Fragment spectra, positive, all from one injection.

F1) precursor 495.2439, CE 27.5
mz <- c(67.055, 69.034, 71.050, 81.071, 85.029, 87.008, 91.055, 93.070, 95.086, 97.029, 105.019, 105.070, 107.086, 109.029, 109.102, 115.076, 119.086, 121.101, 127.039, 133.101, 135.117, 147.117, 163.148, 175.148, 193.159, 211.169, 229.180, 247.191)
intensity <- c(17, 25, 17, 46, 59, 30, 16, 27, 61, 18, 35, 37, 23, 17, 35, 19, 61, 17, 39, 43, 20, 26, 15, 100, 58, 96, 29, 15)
ion <- c("C5H7+", "C4H5O+", "C4H7O+", "C6H9+", "C4H5O2+", "C3H3O3+", "C7H7+", "C7H9+", "C7H11+", "C5H5O2+", "C3H5O4+", "C8H9+", "C8H11+", "C6H5O2+", "C8H13+", "C6H11O2+", "C9H11+", "C9H13+", "C6H7O3+", "C10H13+", "C10H15+", "C11H15+", "C12H19+", "C13H19+", "C13H21O+", "C13H23O2+", "C13H25O3+", "C13H27O4+")
Call: Composition C22H39O12+; not identified further.

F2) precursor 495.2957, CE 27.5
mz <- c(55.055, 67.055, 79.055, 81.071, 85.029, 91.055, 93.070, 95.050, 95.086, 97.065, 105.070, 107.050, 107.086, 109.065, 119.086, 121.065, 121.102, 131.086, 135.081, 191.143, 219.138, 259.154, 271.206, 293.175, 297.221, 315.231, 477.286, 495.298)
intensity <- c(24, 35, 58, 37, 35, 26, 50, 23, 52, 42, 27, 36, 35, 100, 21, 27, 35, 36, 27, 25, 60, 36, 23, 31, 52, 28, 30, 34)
ion <- c("C4H7+", "C5H7+", "C6H7+", "C6H9+", "C4H5O2+", "C7H7+", "C7H9+", "C6H7O+", "C7H11+", "C6H9O+", "C8H9+", "C7H7O+", "C8H11+", "C7H9O+", "C9H11+", "C8H9O+", "C9H13+", "C10H11+", "C9H11O+", "C13H19O+", "C14H19O2+", "C13H23O5+", "C19H27O+", "C17H25O4+", "C21H29O+", NA, "C27H41O7+ loss of H2O", "C27H43O8+ precursor")
Call: Composition C27H43O8+; not identified further.

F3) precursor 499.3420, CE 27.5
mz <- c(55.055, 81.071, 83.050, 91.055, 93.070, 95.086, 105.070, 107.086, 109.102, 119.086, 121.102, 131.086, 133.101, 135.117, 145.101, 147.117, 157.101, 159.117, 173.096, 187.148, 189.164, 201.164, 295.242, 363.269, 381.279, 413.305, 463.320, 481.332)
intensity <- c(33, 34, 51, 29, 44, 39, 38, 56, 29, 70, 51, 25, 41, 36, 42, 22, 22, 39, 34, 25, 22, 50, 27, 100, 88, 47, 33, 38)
ion <- c("C4H7+", "C6H9+", "C5H7O+", "C7H7+", "C7H9+", "C7H11+", "C8H9+", "C8H11+", "C8H13+", "C9H11+", "C9H13+", "C10H11+", "C10H13+", "C10H15+", "C11H13+", "C11H15+", "C12H13+", "C12H15+", "C12H13O+", "C14H19+", "C14H21+", "C15H21+", NA, "C26H35O+", "C26H37O2+", "C27H41O3+ loss of C4H6O2", "C31H43O3+ loss of 2 H2O", "C31H45O4+ loss of H2O")
Call: Composition C31H47O5+; not identified further.

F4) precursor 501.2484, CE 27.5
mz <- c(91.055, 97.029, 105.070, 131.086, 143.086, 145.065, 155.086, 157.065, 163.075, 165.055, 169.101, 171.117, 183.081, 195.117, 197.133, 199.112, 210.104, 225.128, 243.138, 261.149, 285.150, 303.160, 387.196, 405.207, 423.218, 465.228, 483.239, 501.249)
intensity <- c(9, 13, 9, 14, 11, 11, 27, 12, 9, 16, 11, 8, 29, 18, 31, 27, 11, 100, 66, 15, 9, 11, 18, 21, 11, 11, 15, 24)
ion <- c("C7H7+", "C5H5O2+", "C8H9+", "C10H11+", "C11H11+", "C10H9O+", "C12H11+", "C11H9O+", "C10H11O2+", "C9H9O3+", "C13H13+", "C13H15+", "C13H11O+", "C15H15+", "C15H17+", "C14H15O+", "C15H14O+•", "C16H17O+", "C16H19O2+", "C16H21O3+", "C18H21O3+", "C18H23O4+", "C26H27O3+", "C26H29O4+ loss of C2H8O4", "C26H31O5+ loss of C2H6O3", "C28H33O6+ loss of 2 H2O", "C28H35O7+ loss of H2O", "C28H37O8+ precursor")
Call: Composition C28H37O8+; not identified further.

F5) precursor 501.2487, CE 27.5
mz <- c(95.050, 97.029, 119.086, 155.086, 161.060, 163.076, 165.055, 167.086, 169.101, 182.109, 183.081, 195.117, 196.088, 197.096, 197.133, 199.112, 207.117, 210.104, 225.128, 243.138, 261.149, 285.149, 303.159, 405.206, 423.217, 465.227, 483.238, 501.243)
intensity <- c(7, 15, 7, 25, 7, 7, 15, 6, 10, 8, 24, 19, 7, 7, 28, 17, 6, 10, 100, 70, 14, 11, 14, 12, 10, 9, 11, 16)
ion <- c("C6H7O+", "C5H5O2+", "C9H11+", "C12H11+", "C10H9O2+", "C10H11O2+", "C9H9O3+", "C13H11+", "C13H13+", NA, "C13H11O+", "C15H15+", NA, "C14H13O+", "C15H17+", "C14H15O+", "C16H15+", NA, "C16H17O+", "C16H19O2+", "C16H21O3+", "C18H21O3+", "C18H23O4+", "C26H29O4+ loss of C2H8O4", "C26H31O5+ loss of C2H6O3", "C28H33O6+ loss of 2 H2O", "C28H35O7+ loss of H2O", NA)
Call: Composition C28H37O8+; not identified further.

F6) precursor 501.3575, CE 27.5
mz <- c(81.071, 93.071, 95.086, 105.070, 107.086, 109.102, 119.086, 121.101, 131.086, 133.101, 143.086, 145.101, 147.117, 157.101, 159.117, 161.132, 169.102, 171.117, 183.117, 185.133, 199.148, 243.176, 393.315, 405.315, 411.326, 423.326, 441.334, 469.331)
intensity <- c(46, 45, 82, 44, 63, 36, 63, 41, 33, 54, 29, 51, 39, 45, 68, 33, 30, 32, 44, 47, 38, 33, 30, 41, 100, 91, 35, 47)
ion <- c("C6H9+", "C7H9+", "C7H11+", "C8H9+", "C8H11+", "C8H13+", "C9H11+", "C9H13+", "C10H11+", "C10H13+", "C11H11+", "C11H13+", "C11H15+", "C12H13+", "C12H15+", "C12H17+", "C13H13+", "C13H15+", "C14H15+", "C14H17+", "C15H19+", "C17H23O+", NA, "C29H41O+ loss of C2H8O4", "C28H43O2+ loss of C3H6O3", "C29H43O2+ loss of C2H6O3", NA, "C30H45O4+ loss of CH4O")
Call: Composition C31H49O5+; not identified further.

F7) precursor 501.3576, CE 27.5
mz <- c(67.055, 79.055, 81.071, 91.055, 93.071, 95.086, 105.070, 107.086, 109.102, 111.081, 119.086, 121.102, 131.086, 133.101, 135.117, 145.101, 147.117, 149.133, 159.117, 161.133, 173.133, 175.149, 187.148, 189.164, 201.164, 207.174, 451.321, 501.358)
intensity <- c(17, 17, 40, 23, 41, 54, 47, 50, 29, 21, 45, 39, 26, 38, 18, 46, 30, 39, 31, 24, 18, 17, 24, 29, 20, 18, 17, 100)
ion <- c("C5H7+", "C6H7+", "C6H9+", "C7H7+", "C7H9+", "C7H11+", "C8H9+", "C8H11+", "C8H13+", "C7H11O+", "C9H11+", "C9H13+", "C10H11+", "C10H13+", "C10H15+", "C11H13+", "C11H15+", "C11H17+", "C12H15+", "C12H17+", "C13H17+", "C13H19+", "C14H19+", "C14H21+", "C15H21+", "C14H23O+", "C30H43O3+ loss of CH6O2", "C31H49O5+ precursor")
Call: Composition C31H49O5+; not identified further. Likely class: Prenol lipids.

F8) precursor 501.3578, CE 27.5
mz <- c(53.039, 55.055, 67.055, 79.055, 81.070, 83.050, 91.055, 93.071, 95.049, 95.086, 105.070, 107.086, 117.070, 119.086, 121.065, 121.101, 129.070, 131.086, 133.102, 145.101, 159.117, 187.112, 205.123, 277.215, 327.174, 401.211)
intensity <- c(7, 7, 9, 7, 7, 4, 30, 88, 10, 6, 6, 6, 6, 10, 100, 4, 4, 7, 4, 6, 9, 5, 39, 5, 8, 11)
ion <- c("C4H5+", "C4H7+", "C5H7+", "C6H7+", "C6H9+", "C5H7O+", "C7H7+", "C7H9+", "C6H7O+", "C7H11+", "C8H9+", "C8H11+", "C9H9+", "C9H11+", "C8H9O+", "C9H13+", "C10H9+", "C10H11+", "C10H13+", "C11H13+", "C12H15+", "C13H15O+", "C13H17O2+", NA, NA, NA)
Call: Tentative composition C31H49O5+.

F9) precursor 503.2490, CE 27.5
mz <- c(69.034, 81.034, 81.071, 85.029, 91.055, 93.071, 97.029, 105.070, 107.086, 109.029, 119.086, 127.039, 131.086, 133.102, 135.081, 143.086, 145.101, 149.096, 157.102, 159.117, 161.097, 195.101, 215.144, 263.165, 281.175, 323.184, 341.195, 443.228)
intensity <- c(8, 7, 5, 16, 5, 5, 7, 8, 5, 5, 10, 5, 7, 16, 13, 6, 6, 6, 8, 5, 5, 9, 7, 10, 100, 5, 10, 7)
ion <- c("C4H5O+", "C5H5O+", "C6H9+", "C4H5O2+", "C7H7+", "C7H9+", "C5H5O2+", "C8H9+", "C8H11+", "C6H5O2+", "C9H11+", "C6H7O3+", "C10H11+", "C10H13+", "C9H11O+", "C11H11+", "C11H13+", "C10H13O+", "C12H13+", "C12H15+", "C11H13O+", "C11H15O3+", "C15H19O+", "C16H23O3+", "C16H25O4+", NA, NA, "C22H35O9+ loss of C2H4O2")
Call: Ion C24H39O11+, likely [M+H]+ of C24H38O11; structure open.

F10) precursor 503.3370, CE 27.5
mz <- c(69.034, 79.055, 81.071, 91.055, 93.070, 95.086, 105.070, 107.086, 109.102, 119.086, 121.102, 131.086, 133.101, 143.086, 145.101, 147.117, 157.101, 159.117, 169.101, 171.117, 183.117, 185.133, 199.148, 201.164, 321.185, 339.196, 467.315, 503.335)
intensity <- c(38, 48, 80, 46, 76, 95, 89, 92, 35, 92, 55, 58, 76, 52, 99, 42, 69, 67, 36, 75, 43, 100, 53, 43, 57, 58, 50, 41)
ion <- c("C4H5O+", "C6H7+", "C6H9+", "C7H7+", "C7H9+", "C7H11+", "C8H9+", "C8H11+", "C8H13+", "C9H11+", "C9H13+", "C10H11+", "C10H13+", "C11H11+", "C11H13+", "C11H15+", "C12H13+", "C12H15+", "C13H13+", "C13H15+", "C14H15+", "C14H17+", "C15H19+", "C15H21+", NA, NA, NA, "C30H47O6+ precursor")
Call: Composition C30H47O6+; not identified further.

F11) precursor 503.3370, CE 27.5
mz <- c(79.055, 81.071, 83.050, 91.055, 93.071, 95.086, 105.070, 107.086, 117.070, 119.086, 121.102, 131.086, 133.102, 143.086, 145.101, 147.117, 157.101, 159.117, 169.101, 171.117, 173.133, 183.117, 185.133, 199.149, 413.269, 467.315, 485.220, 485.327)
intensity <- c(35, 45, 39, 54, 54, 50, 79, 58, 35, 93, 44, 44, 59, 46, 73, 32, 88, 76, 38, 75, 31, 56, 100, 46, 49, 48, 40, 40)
ion <- c("C6H7+", "C6H9+", "C5H7O+", "C7H7+", "C7H9+", "C7H11+", "C8H9+", "C8H11+", "C9H9+", "C9H11+", "C9H13+", "C10H11+", "C10H13+", "C11H11+", "C11H13+", "C11H15+", "C12H13+", "C12H15+", "C13H13+", "C13H15+", "C13H17+", "C14H15+", "C14H17+", "C15H19+", "C26H37O4+ loss of C4H10O2", NA, NA, "C30H45O5+ loss of H2O")
Call: Composition C30H47O6+; not identified further.

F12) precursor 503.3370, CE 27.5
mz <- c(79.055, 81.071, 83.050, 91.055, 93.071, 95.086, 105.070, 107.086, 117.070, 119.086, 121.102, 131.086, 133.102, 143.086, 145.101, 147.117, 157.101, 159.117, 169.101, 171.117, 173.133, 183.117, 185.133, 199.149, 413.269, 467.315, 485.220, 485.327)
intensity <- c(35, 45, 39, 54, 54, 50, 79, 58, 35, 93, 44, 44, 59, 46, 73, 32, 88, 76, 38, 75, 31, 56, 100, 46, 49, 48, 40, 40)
ion <- c("C6H7+", "C6H9+", "C5H7O+", "C7H7+", "C7H9+", "C7H11+", "C8H9+", "C8H11+", "C9H9+", "C9H11+", "C9H13+", "C10H11+", "C10H13+", "C11H11+", "C11H13+", "C11H15+", "C12H13+", "C12H15+", "C13H13+", "C13H15+", "C13H17+", "C14H15+", "C14H17+", "C15H19+", "C26H37O4+ loss of C4H10O2", NA, NA, "C30H45O5+ loss of H2O")
Call: Composition C30H47O6+; not identified further.

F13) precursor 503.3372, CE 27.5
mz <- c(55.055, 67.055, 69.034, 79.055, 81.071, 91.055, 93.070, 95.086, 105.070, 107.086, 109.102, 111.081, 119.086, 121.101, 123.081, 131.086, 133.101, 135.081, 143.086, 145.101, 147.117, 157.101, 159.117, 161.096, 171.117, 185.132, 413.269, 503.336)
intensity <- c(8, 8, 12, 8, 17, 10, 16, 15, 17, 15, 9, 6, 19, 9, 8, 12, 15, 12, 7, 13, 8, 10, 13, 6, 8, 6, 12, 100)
ion <- c("C4H7+", "C5H7+", "C4H5O+", "C6H7+", "C6H9+", "C7H7+", "C7H9+", "C7H11+", "C8H9+", "C8H11+", "C8H13+", "C7H11O+", "C9H11+", "C9H13+", "C8H11O+", "C10H11+", "C10H13+", "C9H11O+", "C11H11+", "C11H13+", "C11H15+", "C12H13+", "C12H15+", "C11H13O+", "C13H15+", "C14H17+", "C26H37O4+ loss of C4H10O2", "C30H47O6+ precursor")
Call: Composition C30H47O6+; not identified further.

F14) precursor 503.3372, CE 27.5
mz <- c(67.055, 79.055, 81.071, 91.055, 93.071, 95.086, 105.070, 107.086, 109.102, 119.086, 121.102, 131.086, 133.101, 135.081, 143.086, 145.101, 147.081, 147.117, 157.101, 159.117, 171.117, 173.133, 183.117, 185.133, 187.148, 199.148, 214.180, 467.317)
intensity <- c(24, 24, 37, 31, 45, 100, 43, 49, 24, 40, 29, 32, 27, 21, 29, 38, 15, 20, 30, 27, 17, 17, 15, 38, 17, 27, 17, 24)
ion <- c("C5H7+", "C6H7+", "C6H9+", "C7H7+", "C7H9+", "C7H11+", "C8H9+", "C8H11+", "C8H13+", "C9H11+", "C9H13+", "C10H11+", "C10H13+", "C9H11O+", "C11H11+", "C11H13+", "C10H11O+", "C11H15+", "C12H13+", "C12H15+", "C13H15+", "C13H17+", "C14H15+", "C14H17+", "C14H19+", "C15H19+", NA, "C30H43O4+ loss of 2 H2O")
Call: Composition C30H47O6+; not identified further.

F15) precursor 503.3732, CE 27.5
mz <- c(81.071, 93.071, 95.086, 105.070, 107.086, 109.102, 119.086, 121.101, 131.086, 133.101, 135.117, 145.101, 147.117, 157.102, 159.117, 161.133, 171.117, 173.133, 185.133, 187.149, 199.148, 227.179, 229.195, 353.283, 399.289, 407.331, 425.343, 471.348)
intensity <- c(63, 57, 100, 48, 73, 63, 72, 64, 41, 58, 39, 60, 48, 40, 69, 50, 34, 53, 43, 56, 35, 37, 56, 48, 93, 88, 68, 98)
ion <- c("C6H9+", "C7H9+", "C7H11+", "C8H9+", "C8H11+", "C8H13+", "C9H11+", "C9H13+", "C10H11+", "C10H13+", "C10H15+", "C11H13+", "C11H15+", "C12H13+", "C12H15+", "C12H17+", "C13H15+", "C13H17+", "C14H17+", "C14H19+", "C15H19+", "C17H23+", "C17H25+", NA, "C26H39O3+", NA, "C29H45O2+ loss of C2H6O3", "C30H47O4+ loss of CH4O")
Call: Composition C31H51O5+; not identified further.

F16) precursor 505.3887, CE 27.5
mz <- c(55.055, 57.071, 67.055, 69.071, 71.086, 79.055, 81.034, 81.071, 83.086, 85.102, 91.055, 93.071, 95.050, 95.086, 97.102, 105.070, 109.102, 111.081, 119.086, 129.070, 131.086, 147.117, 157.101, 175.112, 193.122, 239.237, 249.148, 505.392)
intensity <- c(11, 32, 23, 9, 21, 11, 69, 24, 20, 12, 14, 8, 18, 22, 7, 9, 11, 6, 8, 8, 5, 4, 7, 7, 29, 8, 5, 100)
ion <- c("C4H7+", "C4H9+", "C5H7+", "C5H9+", "C5H11+", "C6H7+", "C5H5O+", "C6H9+", "C6H11+", "C6H13+", "C7H7+", "C7H9+", "C6H7O+", "C7H11+", "C7H13+", "C8H9+", "C8H13+", "C7H11O+", "C9H11+", "C10H9+", "C10H11+", "C11H15+", "C12H13+", "C12H15O+", "C12H17O2+", "C16H31O+", NA, "C31H53O5+ precursor")
Call: Composition C31H53O5+; not identified further.

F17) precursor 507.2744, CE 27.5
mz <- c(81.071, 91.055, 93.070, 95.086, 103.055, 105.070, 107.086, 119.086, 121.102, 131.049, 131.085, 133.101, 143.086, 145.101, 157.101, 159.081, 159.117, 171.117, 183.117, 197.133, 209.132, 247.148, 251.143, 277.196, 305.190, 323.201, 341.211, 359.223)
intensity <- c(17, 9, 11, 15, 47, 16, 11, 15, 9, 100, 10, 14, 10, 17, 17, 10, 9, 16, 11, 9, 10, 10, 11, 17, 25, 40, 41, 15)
ion <- c("C6H9+", "C7H7+", "C7H9+", "C7H11+", "C8H7+", "C8H9+", "C8H11+", "C9H11+", "C9H13+", "C9H7O+", "C10H11+", "C10H13+", "C11H11+", "C11H13+", "C12H13+", "C11H11O+", "C12H15+", "C13H15+", "C14H15+", "C15H17+", "C16H17+", "C19H19+", "C18H19O+", "C21H25+", "C22H25O+", "C22H27O2+", "C22H29O3+", "C22H31O4+")
Call: Composition C31H39O6+; not identified further.

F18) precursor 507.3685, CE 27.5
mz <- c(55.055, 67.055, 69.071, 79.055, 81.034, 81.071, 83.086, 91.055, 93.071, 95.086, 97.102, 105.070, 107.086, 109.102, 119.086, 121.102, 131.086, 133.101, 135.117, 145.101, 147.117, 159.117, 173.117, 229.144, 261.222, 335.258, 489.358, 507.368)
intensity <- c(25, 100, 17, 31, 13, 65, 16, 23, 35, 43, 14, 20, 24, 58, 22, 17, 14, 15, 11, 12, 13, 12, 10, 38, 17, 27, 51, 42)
ion <- c("C4H7+", "C5H7+", "C5H9+", "C6H7+", "C5H5O+", "C6H9+", "C6H11+", "C7H7+", "C7H9+", "C7H11+", "C7H13+", "C8H9+", "C8H11+", "C8H13+", "C9H11+", "C9H13+", "C10H11+", "C10H13+", "C10H15+", "C11H13+", "C11H15+", "C12H15+", "C9H17O3+", "C12H21O4+", "C18H29O+", NA, "C30H49O5+ loss of H2O", "C30H51O6+ precursor")
Call: Composition C30H51O6+; not identified further.

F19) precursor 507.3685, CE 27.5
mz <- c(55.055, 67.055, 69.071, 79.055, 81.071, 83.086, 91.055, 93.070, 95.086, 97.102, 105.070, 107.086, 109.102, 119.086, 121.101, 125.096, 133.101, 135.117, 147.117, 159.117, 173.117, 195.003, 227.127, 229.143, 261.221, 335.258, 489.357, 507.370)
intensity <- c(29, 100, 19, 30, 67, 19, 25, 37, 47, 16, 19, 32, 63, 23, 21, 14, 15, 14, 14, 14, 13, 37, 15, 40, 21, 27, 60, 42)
ion <- c("C4H7+", "C5H7+", "C5H9+", "C6H7+", "C6H9+", "C6H11+", "C7H7+", "C7H9+", "C7H11+", "C7H13+", "C8H9+", "C8H11+", "C8H13+", "C9H11+", "C9H13+", "C8H13O+", "C10H13+", "C10H15+", "C11H15+", "C12H15+", "C9H17O3+", NA, "C12H19O4+", "C12H21O4+", "C18H29O+", NA, "C30H49O5+ loss of H2O", "C30H51O6+ precursor")
Call: Composition C30H51O6+; not identified further.

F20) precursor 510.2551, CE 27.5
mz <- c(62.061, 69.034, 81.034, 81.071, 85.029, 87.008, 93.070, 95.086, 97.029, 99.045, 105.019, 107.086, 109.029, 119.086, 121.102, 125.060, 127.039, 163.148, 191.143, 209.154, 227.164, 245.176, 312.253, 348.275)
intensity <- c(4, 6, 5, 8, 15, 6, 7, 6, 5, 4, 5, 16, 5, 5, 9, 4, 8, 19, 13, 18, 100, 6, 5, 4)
ion <- c(NA, "C4H5O+", "C5H5O+", "C6H9+", "C4H5O2+", "C3H3O3+", "C7H9+", "C7H11+", "C5H5O2+", "C5H7O2+", "C3H5O4+", "C8H11+", "C6H5O2+", "C9H11+", "C9H13+", "C7H9O2+", "C6H7O3+", "C12H19+", "C13H19O+", "C13H21O2+", "C13H23O3+", "C13H25O4+", NA, "C18H38NO5+")
Call: Ion C22H40NO12+, likely [M+NH4]+ of C22H36O12; structure open.

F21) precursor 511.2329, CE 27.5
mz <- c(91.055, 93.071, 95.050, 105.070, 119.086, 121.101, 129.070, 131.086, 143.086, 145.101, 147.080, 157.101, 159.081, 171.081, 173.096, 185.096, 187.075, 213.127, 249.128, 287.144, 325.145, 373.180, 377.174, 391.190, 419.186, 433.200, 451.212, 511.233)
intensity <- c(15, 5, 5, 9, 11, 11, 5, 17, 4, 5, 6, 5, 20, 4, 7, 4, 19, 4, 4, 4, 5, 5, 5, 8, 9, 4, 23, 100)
ion <- c("C7H7+", "C7H9+", "C6H7O+", "C8H9+", "C9H11+", "C9H13+", "C10H9+", "C10H11+", "C11H11+", "C11H13+", "C10H11O+", "C12H13+", "C11H11O+", "C12H11O+", "C12H13O+", "C13H13O+", "C12H11O2+", "C15H17O+", "C18H17O+", "C21H19O+", "C20H21O4+", "C25H25O3+", NA, "C25H27O4+", "C26H27O5+ loss of C3H8O3", NA, "C27H31O6+ loss of C2H4O2", "C29H35O8+ precursor")
Call: Composition C29H35O8+; not identified further.

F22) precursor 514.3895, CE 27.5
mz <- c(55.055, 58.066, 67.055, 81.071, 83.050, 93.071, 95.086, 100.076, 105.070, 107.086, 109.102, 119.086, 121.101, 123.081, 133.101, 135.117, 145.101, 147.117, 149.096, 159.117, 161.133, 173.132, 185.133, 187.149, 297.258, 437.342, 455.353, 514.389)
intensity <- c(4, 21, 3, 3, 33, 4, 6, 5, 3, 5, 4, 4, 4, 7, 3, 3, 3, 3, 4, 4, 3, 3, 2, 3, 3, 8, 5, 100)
ion <- c("C4H7+", "C3H8N+", "C5H7+", "C6H9+", "C5H7O+", "C7H9+", "C7H11+", "C5H10NO+", "C8H9+", "C8H11+", "C8H13+", "C9H11+", "C9H13+", "C8H11O+", "C10H13+", "C10H15+", "C11H13+", "C11H15+", "C10H13O+", "C12H15+", "C12H17+", "C13H17+", "C14H17+", "C14H19+", "C22H33+", "C30H45O2+ loss of C2H7NO2", "C30H47O3+ loss of C2H5NO", "C32H52NO4+ precursor")
Call: Composition C32H52NO4+; not identified further.

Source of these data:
Study organism: Melia azedarach
Acquired on: Q Exactive
Dataset: Reference metabolome of Melia azedarach, several tissues, redundant spectra removed
